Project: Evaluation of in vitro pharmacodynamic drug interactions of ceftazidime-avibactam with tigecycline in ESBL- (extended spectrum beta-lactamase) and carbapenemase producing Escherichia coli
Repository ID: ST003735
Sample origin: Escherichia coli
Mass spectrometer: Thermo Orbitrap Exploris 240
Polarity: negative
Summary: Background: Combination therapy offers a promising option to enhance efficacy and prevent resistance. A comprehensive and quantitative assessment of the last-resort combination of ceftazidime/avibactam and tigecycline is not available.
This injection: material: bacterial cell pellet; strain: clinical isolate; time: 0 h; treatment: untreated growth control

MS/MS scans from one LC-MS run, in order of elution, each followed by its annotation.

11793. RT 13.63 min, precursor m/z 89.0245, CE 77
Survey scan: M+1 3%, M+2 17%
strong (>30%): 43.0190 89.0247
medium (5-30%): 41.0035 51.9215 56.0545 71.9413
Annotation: Ion formula C3H5O3-; adduct and structure open. Estimated probability 1.00.
Peak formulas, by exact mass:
41.0035 = C2HO-
43.0190 = C2H3O-
89.0247 = precursor

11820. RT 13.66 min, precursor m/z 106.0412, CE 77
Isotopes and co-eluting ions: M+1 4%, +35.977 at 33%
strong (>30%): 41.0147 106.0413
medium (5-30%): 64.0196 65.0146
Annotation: Likely formula C5H5N3 ([M-H]-, ion C5H4N3-). Estimated probability 0.90.
Ranked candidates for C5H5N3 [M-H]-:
5-ethynyl-1H-imidazol-2-amine, C#Cc1cnc(N)[nH]1 (0.10)
CC(CC#N)=NC#N (in silico) (0.04)
none of these (0.86)
Peak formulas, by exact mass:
64.0196 = C4H2N-
65.0146 = C3HN2-
106.0413 = precursor

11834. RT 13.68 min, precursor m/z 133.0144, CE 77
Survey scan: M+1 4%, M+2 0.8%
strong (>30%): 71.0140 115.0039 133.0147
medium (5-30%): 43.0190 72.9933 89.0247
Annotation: Neutral formula C4H6O5 ([M-H]-); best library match Malic acid, SMILES O=C(O)CC(O)C(=O)O. Compound class: Organic acids and derivatives / Hydroxy acids and derivatives.
Peak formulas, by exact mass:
43.0190 = C2H3O-
71.0140 = C3H3O2-
72.9933 = C2HO3-
89.0247 = C3H5O3-
115.0039 = C4H3O4-
133.0147 = precursor

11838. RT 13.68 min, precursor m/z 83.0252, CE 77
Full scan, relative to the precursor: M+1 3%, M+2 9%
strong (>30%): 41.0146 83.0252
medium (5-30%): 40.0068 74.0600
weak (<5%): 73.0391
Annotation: Likely formula C3H4N2O ([M-H]-, ion C3H3N2O-). Estimated probability 0.98.

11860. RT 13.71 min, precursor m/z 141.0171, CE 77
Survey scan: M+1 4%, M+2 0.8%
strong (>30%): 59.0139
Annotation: Ion formula C4H6NaO4-; adduct and structure open. Another ion of the same compound would help confirm this. Estimated probability 0.91.
Peak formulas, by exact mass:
59.0139 = C2H3O2-

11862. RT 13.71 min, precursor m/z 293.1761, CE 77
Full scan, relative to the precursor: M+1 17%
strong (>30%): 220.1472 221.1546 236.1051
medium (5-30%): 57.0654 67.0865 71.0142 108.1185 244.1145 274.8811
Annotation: Precursor ion composition C17H25O4-; no structure assigned.
Peak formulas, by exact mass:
71.0142 = C3H3O2-
220.1472 = C14H20O2-•
221.1546 = C14H21O2-
236.1051 = C13H16O4-•

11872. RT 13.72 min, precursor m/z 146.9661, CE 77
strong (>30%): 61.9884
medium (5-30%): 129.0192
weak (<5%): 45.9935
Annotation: No confident match or formula.

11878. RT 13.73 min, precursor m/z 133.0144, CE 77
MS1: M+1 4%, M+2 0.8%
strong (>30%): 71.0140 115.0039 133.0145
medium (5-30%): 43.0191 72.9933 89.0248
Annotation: Neutral formula C4H6O5 ([M-H]-); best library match Malic acid, SMILES O=C(O)CC(O)C(=O)O.
Peak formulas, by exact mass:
43.0191 = C2H3O-
71.0140 = C3H3O2-
72.9933 = C2HO3-
89.0248 = C3H5O3-
115.0039 = C4H3O4-
133.0145 = precursor

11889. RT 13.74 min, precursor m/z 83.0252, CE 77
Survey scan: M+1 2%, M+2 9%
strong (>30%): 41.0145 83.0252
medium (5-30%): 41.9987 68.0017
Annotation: Likely formula C3H4N2O ([M-H]-, ion C3H3N2O-). Estimated probability 0.99.
Ranked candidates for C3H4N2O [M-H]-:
N-cyanoacetamide, CC(=O)NC#N (0.37)
none of these (0.63)
Peak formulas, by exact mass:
41.9987 = CNO-
68.0017 = C2N2O-•
83.0252 = precursor

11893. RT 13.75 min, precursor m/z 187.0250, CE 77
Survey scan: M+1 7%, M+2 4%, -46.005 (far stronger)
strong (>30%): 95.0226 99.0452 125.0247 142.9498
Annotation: Ion formula C7H7O6-; adduct and structure open. Estimated probability 1.00.
Peak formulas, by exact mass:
99.0452 = C5H7O2-
125.0247 = C6H5O3-

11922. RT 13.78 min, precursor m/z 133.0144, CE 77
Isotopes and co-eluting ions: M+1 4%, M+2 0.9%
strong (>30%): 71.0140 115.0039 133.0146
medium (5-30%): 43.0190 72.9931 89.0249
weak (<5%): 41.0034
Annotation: Neutral formula C4H6O5 ([M-H]-); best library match Malic acid, SMILES O=C(O)CC(O)C(=O)O. Compound class: Organic acids and derivatives / Hydroxy acids and derivatives.
Peak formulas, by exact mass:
41.0034 = C2HO-
43.0190 = C2H3O-
71.0140 = C3H3O2-
72.9931 = C2HO3-
89.0249 = C3H5O3-
115.0039 = C4H3O4-
133.0146 = precursor

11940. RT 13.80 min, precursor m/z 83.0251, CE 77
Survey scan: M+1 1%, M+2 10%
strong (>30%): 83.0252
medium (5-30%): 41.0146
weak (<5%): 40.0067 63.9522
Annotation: Ion formula C3H3N2O-; adduct and structure open. Estimated probability 1.00.
Ranked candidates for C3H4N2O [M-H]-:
1,3-Dihydroimidazol-2-one, O=c1[nH]cc[nH]1 (0.28)
Cyanoacetamide, N#CCC(N)=O (0.05)
4H-1,3-oxazol-5-imine, N=C1CN=CO1 (0.04)
none of these (0.63)

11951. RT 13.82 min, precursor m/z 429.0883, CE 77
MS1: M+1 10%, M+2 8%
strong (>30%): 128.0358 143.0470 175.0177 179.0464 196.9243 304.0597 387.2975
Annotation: Unassigned.

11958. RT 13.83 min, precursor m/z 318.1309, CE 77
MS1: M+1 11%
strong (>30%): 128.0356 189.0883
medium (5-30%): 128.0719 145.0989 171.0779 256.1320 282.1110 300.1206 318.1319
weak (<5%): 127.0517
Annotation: Ion formula C12H20N3O7-; adduct and structure open. Class: Carboxylic acids and derivatives. Estimated probability 1.00.
Peak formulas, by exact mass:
127.0517 = C5H7N2O2-
128.0356 = C5H6NO3-
128.0719 = C6H10NO2-
145.0989 = C6H13N2O2-
171.0779 = C7H11N2O3-
189.0883 = C7H13N2O4-
300.1206 = C12H18N3O6-
318.1319 = precursor

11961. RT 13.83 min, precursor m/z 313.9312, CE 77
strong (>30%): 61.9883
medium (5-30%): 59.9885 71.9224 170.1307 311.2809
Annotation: Unassigned.

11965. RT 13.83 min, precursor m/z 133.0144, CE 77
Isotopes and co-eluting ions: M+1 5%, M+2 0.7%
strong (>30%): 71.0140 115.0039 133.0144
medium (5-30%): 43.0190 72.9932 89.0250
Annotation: [M-H]-, C4H6O5, O=C(O)CC(O)C(=O)O, Malic acid [level 2].
Peak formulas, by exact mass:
43.0190 = C2H3O-
71.0140 = C3H3O2-
72.9932 = C2HO3-
89.0250 = C3H5O3-
115.0039 = C4H3O4-
133.0144 = precursor

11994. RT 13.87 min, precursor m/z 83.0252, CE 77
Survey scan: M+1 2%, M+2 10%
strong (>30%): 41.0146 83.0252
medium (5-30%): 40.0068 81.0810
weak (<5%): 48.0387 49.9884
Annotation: Ion formula C3H3N2O-; adduct and structure open. Estimated probability 1.00.
Ranked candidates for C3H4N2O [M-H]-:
1,3-Dihydroimidazol-2-one, O=c1[nH]cc[nH]1 (0.28)
4H-1,3-oxazol-5-imine, N=C1CN=CO1 (0.05)
Cyanoacetamide, N#CCC(N)=O (0.04)
none of these (0.63)

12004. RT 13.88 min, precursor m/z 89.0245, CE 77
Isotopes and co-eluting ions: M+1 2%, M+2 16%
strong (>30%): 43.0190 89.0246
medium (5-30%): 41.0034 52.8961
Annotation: Ion formula C3H5O3-; adduct and structure open. Estimated probability 1.00.
Peak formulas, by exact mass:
41.0034 = C2HO-
43.0190 = C2H3O-
89.0246 = precursor

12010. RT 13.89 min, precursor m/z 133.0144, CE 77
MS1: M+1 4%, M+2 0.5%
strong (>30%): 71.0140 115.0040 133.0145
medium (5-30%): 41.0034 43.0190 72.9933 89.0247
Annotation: [M-H]-, C4H6O5, O=C(O)CC(O)C(=O)O, Malic acid [level 2].
Peak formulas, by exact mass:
41.0034 = C2HO-
43.0190 = C2H3O-
71.0140 = C3H3O2-
72.9933 = C2HO3-
89.0247 = C3H5O3-
115.0040 = C4H3O4-
133.0145 = precursor

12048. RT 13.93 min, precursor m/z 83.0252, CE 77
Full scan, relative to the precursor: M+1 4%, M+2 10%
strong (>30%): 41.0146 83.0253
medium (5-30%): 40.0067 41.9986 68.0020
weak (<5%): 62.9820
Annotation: Likely formula C3H4N2O ([M-H]-, ion C3H3N2O-). Estimated probability 0.97.
Ranked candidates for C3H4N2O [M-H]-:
N-cyanoacetamide, CC(=O)NC#N (0.43)
none of these (0.57)
Peak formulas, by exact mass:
41.9986 = CNO-
68.0020 = C2N2O-•
83.0253 = precursor
